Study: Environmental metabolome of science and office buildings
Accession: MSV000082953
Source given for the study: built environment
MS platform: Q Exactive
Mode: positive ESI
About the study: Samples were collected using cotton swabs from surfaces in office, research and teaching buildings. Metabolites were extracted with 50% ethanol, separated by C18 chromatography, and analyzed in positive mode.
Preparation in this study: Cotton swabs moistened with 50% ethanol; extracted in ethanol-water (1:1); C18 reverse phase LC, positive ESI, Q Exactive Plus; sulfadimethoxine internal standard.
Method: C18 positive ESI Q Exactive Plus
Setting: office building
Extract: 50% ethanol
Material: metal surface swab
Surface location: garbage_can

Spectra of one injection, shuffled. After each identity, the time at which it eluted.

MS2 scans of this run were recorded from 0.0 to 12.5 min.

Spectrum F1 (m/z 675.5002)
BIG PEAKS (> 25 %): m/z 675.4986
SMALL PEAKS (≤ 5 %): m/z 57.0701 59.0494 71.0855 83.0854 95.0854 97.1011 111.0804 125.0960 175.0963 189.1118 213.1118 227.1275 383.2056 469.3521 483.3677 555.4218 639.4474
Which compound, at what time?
Ion C35H72NaO10+, likely [M+Na]+ of C35H72O10; structure open. Class: Organooxygen compounds. This ion alone may not settle the call. (p = 0.91). Retention time: 8.9 min.
Fragment ions: 57.0701 = C4H9+; 59.0494 = C3H7O+; 71.0855 = C5H11+; 83.0854 = C6H11+; 95.0854 = C7H11+; 97.1011 = C7H13+; 111.0804 = C7H11O+; 125.0960 = C8H13O+; 175.0963 = C8H15O4+; 189.1118 = C9H17O4+; 213.1118 = C11H17O4+; 227.1275 = C12H19O4+; 555.4218 = C30H60NaO7+; 675.4986 = C35H72NaO10+ precursor

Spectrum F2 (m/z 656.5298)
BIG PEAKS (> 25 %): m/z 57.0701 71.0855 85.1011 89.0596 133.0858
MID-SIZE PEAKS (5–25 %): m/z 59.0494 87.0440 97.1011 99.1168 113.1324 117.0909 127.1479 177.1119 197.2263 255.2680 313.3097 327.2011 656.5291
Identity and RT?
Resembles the [M+NH4]+ spectrum of Polidocanol (CCCCCCCCCCCCOCCOCCOCCOCCOCCOCCOCCOCCOCCO, m/z 600.4681); the precursor differs by +C4H8. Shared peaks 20, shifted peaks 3. So [M+NH4]+ of C34H70O10. Likely change: C4H8 more (longer chain). The scaffold is a hypothesis. Retention time: 8.7 min.
Fragment ions: 57.0701 = C4H9+; 71.0855 = C5H11+; 85.1011 = C6H13+; 87.0440 = C4H7O2+; 97.1011 = C7H13+; 99.1168 = C7H15+; 113.1324 = C8H17+; 117.0909 = C6H13O2+; 127.1479 = C9H19+; 313.3097 = C20H41O2+; 327.2011 = C14H31O8+; 656.5291 = C34H74NO10+ precursor

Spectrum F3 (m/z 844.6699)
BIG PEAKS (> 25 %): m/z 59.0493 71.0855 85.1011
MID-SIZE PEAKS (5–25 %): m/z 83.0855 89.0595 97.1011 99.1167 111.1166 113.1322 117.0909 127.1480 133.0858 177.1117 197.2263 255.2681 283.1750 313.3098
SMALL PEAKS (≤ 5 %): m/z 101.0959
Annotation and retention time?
Ion C44H94NO13+, likely [M+NH4]+ of C44H90O13; structure open. Class: Organooxygen compounds. (p = 0.92). Retention time: 9.6 min.
Fragment ions: 59.0493 = C3H7O+; 71.0855 = C5H11+; 83.0855 = C6H11+; 85.1011 = C6H13+; 97.1011 = C7H13+; 99.1167 = C7H15+; 101.0959 = C6H13O+; 111.1166 = C8H15+; 113.1322 = C8H17+; 117.0909 = C6H13O2+; 127.1480 = C9H19+; 197.2263 = C14H29+; 255.2681 = C17H35O+; 283.1750 = C12H27O7+; 313.3098 = C20H41O2+

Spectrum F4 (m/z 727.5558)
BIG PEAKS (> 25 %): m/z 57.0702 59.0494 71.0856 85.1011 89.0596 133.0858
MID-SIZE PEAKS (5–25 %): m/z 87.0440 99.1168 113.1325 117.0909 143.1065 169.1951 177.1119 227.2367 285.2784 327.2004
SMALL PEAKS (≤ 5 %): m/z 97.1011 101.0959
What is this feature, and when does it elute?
The ion is C38H79O12+. This ion alone may not settle the call. (p = 0.92). Retention time: 8.5 min.
Fragment ions: 57.0702 = C4H9+; 59.0494 = C3H7O+; 71.0856 = C5H11+; 85.1011 = C6H13+; 87.0440 = C4H7O2+; 89.0596 = C4H9O2+; 97.1011 = C7H13+; 99.1168 = C7H15+; 101.0959 = C6H13O+; 113.1325 = C8H17+; 117.0909 = C6H13O2+; 133.0858 = C6H13O3+; 143.1065 = C8H15O2+; 169.1951 = C12H25+; 177.1119 = C8H17O4+; 227.2367 = C15H31O+; 285.2784 = C18H37O2+; 327.2004 = C14H31O8+

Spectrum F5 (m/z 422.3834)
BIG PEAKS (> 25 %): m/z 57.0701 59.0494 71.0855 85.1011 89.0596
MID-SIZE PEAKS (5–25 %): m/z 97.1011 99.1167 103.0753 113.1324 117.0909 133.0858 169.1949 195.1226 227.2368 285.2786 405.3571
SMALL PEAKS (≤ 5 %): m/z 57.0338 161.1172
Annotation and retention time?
Ion C23H52NO5+, likely [M+NH4]+ of C23H48O5; structure open. Class: Organooxygen compounds. (p = 0.97). Retention time: 8.4 min.
Ranked candidates for C23H48O5 [M+NH4]+: CCCCCCCCCCCCOCC(C)OCC(C)OCC(C)OCCO (in silico): 0.14; CCCCCCCCCCCCOCC(C)OCC(C)OCCOCC(C)O (in silico): 0.03; other: 0.83
Fragment ions: 57.0701 = C4H9+; 59.0494 = C3H7O+; 71.0855 = C5H11+; 85.1011 = C6H13+; 97.1011 = C7H13+; 99.1167 = C7H15+; 103.0753 = C5H11O2+; 113.1324 = C8H17+; 117.0909 = C6H13O2+; 169.1949 = C12H25+; 195.1226 = C8H19O5+; 227.2368 = C15H31O+; 405.3571 = C23H49O5+

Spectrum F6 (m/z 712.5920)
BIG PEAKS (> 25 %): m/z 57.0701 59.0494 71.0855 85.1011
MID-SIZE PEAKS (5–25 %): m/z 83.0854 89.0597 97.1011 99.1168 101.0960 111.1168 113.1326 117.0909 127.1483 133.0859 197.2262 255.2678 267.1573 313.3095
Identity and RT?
Ion C38H82NO10+, likely [M+NH4]+ of C38H78O10; structure open. Class: Organooxygen compounds. (p = 0.96). Retention time: 9.7 min.
Ranked candidates for C38H78O10 [M+NH4]+: CCCCCCCCCCCCCCOCC(C)OCC(C)OCC(C)OCC(C)OCC(C)OCC(C)OCCOCCOCCO: 0.15; other: 0.85
Fragment ions: 57.0701 = C4H9+; 59.0494 = C3H7O+; 71.0855 = C5H11+; 83.0854 = C6H11+; 85.1011 = C6H13+; 97.1011 = C7H13+; 99.1168 = C7H15+; 101.0960 = C6H13O+; 111.1168 = C8H15+; 113.1326 = C8H17+; 117.0909 = C6H13O2+; 127.1483 = C9H19+; 197.2262 = C14H29+; 255.2678 = C17H35O+; 313.3095 = C20H41O2+

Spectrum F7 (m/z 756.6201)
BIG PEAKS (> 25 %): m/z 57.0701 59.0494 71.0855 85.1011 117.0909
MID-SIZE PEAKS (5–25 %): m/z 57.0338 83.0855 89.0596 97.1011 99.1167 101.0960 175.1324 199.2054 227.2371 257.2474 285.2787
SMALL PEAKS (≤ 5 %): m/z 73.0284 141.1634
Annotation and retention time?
Ion C40H86NO11+, likely [M+NH4]+ of C40H82O11; structure open. Class: Organooxygen compounds. (p = 0.95). Retention time: 9.6 min.
Ranked candidates for C40H82O11 [M+NH4]+: CCCCCCCCCCOCC(C)OCC(C)OCC(C)OCC(C)OCC(C)OCC(C)OCC(C)OCC(C)OCC(C)OCC(C)O (in silico): 0.15; CCCCCCCCCCOC(C)COC(C)COC(C)COC(C)COC(C)COC(C)COC(C)COC(C)COC(C)COC(C)CO: 0.11; CCCCCCCCCCCCCCOCC(C)OCC(C)OCC(C)OCC(C)OCC(C)OCC(C)OCCOCCOCCOCCO: 0.04; other: 0.70
Fragment ions: 57.0338 = C3H5O+; 57.0701 = C4H9+; 59.0494 = C3H7O+; 71.0855 = C5H11+; 73.0284 = C3H5O2+; 83.0855 = C6H11+; 85.1011 = C6H13+; 97.1011 = C7H13+; 99.1167 = C7H15+; 101.0960 = C6H13O+; 117.0909 = C6H13O2+; 141.1634 = C10H21+; 175.1324 = C9H19O3+; 199.2054 = C13H27O+; 227.2371 = C15H31O+; 257.2474 = C16H33O2+; 285.2787 = C18H37O2+

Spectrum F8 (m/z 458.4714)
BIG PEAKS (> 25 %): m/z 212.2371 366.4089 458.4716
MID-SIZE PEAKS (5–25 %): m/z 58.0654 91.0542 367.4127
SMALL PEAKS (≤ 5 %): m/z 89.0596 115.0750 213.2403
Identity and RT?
The ion is C32H60N+. Class: Benzene and substituted derivatives. (p = 1.00). Retention time: 9.9 min.
Fragment ions: 58.0654 = C3H8N+; 91.0542 = C7H7+; 212.2371 = C14H30N+; 366.4089 = C25H52N+; 458.4716 = C32H60N+ precursor

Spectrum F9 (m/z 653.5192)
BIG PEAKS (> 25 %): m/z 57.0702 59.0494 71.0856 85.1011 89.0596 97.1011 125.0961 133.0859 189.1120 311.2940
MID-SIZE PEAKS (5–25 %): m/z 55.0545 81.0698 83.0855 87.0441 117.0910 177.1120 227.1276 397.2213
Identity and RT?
Ion C35H73O10+, likely [M+H]+ of C35H72O10; structure open. Class: Organooxygen compounds. (p = 0.92). Retention time: 9.0 min.
Ranked candidates for C35H72O10 [M+H]+: CCCCCCCCCCCCCCOCC(C)OCC(C)OCC(C)OCCOCCOCCOCCOCCOCCO: 0.07; CCCCCCCCCCCCOCC(C)OCC(C)OCC(C)OCC(C)OCC(C)OCCOCCOCCOCCO: 0.04; other: 0.89
Fragment ions: 55.0545 = C4H7+; 57.0702 = C4H9+; 59.0494 = C3H7O+; 71.0856 = C5H11+; 81.0698 = C6H9+; 83.0855 = C6H11+; 85.1011 = C6H13+; 87.0441 = C4H7O2+; 97.1011 = C7H13+; 117.0910 = C6H13O2+; 125.0961 = C8H13O+; 189.1120 = C9H17O4+; 227.1276 = C12H19O4+; 311.2940 = C20H39O2+

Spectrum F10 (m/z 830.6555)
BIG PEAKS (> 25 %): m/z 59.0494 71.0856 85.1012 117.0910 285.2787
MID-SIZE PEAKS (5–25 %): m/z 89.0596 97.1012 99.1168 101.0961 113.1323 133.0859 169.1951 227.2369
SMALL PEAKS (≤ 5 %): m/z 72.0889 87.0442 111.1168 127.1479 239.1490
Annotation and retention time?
Ion C43H92NO13+, likely [M+NH4]+ of C43H88O13; structure open. Class: Organooxygen compounds. (p = 0.91). Retention time: 9.3 min.
Ranked candidates for C43H88O13 [M+NH4]+: CCCCCCCCCCCCCCOCC(C)OCC(C)OCC(C)OCC(C)OCC(C)OCCOCCOCCOCCOCCOCCOCCO (in silico): 0.17; CCCCCCCCCCCCCOCC(C)OCC(C)OCC(C)OCC(C)OCC(C)OCC(C)OCCOCCOCCOCCOCCOCCO: 0.05; other: 0.78
Fragment ions: 59.0494 = C3H7O+; 71.0856 = C5H11+; 85.1012 = C6H13+; 87.0442 = C4H7O2+; 89.0596 = C4H9O2+; 97.1012 = C7H13+; 99.1168 = C7H15+; 101.0961 = C6H13O+; 113.1323 = C8H17+; 117.0910 = C6H13O2+; 133.0859 = C6H13O3+; 169.1951 = C12H25+; 227.2369 = C15H31O+; 285.2787 = C18H37O2+

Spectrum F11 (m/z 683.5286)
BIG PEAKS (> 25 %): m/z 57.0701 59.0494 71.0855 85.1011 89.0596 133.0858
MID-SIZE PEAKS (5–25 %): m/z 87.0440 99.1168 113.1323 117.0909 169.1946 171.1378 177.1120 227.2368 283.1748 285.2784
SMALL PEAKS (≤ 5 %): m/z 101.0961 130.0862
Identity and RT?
The ion is C36H75O11+. Class: Organooxygen compounds. (p = 0.95). Retention time: 8.6 min.
Fragment ions: 57.0701 = C4H9+; 59.0494 = C3H7O+; 71.0855 = C5H11+; 85.1011 = C6H13+; 87.0440 = C4H7O2+; 89.0596 = C4H9O2+; 99.1168 = C7H15+; 101.0961 = C6H13O+; 113.1323 = C8H17+; 117.0909 = C6H13O2+; 133.0858 = C6H13O3+; 169.1946 = C12H25+; 171.1378 = C10H19O2+; 177.1120 = C8H17O4+; 227.2368 = C15H31O+; 283.1748 = C12H27O7+; 285.2784 = C18H37O2+

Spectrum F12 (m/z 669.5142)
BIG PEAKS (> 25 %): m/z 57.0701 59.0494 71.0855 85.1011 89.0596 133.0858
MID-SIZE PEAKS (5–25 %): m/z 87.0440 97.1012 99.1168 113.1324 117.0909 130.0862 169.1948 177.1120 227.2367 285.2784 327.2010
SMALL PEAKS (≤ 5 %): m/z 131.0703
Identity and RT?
The ion is C35H73O11+. Class: Organooxygen compounds. (p = 0.98). Retention time: 8.3 min.
Fragment ions: 57.0701 = C4H9+; 59.0494 = C3H7O+; 71.0855 = C5H11+; 85.1011 = C6H13+; 87.0440 = C4H7O2+; 89.0596 = C4H9O2+; 97.1012 = C7H13+; 99.1168 = C7H15+; 113.1324 = C8H17+; 117.0909 = C6H13O2+; 133.0858 = C6H13O3+; 169.1948 = C12H25+; 177.1120 = C8H17O4+; 227.2367 = C15H31O+; 285.2784 = C18H37O2+; 327.2010 = C14H31O8+

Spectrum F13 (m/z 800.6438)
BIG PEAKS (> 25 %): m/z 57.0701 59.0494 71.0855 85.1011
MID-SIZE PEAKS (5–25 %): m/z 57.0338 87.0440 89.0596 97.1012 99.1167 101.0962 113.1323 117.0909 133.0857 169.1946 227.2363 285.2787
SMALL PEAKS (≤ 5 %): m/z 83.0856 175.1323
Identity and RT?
Ion C42H90NO12+, likely [M+NH4]+ of C42H86O12; structure open. (p = 0.91). Retention time: 9.6 min.
Fragment ions: 57.0338 = C3H5O+; 57.0701 = C4H9+; 59.0494 = C3H7O+; 71.0855 = C5H11+; 83.0856 = C6H11+; 85.1011 = C6H13+; 87.0440 = C4H7O2+; 97.1012 = C7H13+; 99.1167 = C7H15+; 101.0962 = C6H13O+; 113.1323 = C8H17+; 117.0909 = C6H13O2+; 169.1946 = C12H25+; 175.1323 = C9H19O3+; 227.2363 = C15H31O+; 285.2787 = C18H37O2+

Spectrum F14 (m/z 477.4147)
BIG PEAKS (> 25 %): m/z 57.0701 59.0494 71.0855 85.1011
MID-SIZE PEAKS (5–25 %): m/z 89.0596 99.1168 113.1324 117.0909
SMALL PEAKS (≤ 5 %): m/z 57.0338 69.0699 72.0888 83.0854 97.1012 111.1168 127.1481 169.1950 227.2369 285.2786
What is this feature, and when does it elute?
Ion C27H57O6+, likely [M+H]+ of C27H56O6; structure open. Class: Organooxygen compounds. (p = 0.97). Retention time: 9.1 min.
Ranked candidates for C27H56O6 [M+H]+: CCCCCCCCCCCCOCC(C)OCC(C)OCC(C)OCC(C)OCC(C)O (in silico): 0.16; CCCCCCCCCCCCOC(C)COC(C)COC(C)COC(C)COC(C)CO: 0.16; other: 0.68
Fragment ions: 57.0338 = C3H5O+; 57.0701 = C4H9+; 59.0494 = C3H7O+; 71.0855 = C5H11+; 85.1011 = C6H13+; 97.1012 = C7H13+; 99.1168 = C7H15+; 113.1324 = C8H17+; 117.0909 = C6H13O2+; 227.2369 = C15H31O+; 285.2786 = C18H37O2+

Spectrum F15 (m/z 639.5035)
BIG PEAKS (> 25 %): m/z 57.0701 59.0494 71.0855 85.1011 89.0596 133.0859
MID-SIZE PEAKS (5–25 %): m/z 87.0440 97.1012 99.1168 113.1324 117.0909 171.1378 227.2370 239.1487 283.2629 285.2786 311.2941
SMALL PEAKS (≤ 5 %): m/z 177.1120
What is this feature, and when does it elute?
The ion is C34H71O10+. Class: Organooxygen compounds. (p = 0.97). Retention time: 8.6 min.
Fragment ions: 57.0701 = C4H9+; 59.0494 = C3H7O+; 71.0855 = C5H11+; 85.1011 = C6H13+; 87.0440 = C4H7O2+; 97.1012 = C7H13+; 99.1168 = C7H15+; 113.1324 = C8H17+; 117.0909 = C6H13O2+; 171.1378 = C10H19O2+; 227.2370 = C15H31O+; 239.1487 = C10H23O6+; 283.2629 = C18H35O2+; 285.2786 = C18H37O2+; 311.2941 = C20H39O2+

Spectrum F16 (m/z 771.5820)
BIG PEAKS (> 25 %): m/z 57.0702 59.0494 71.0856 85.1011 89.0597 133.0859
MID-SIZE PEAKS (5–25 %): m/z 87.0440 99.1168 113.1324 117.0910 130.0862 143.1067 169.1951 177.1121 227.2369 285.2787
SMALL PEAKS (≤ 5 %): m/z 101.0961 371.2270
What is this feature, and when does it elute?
The ion is C40H83O13+. (p = 0.99). Retention time: 8.5 min.
Fragment ions: 57.0702 = C4H9+; 59.0494 = C3H7O+; 71.0856 = C5H11+; 85.1011 = C6H13+; 87.0440 = C4H7O2+; 89.0597 = C4H9O2+; 99.1168 = C7H15+; 101.0961 = C6H13O+; 113.1324 = C8H17+; 117.0910 = C6H13O2+; 133.0859 = C6H13O3+; 143.1067 = C8H15O2+; 169.1951 = C12H25+; 177.1121 = C8H17O4+; 227.2369 = C15H31O+; 285.2787 = C18H37O2+; 371.2270 = C16H35O9+
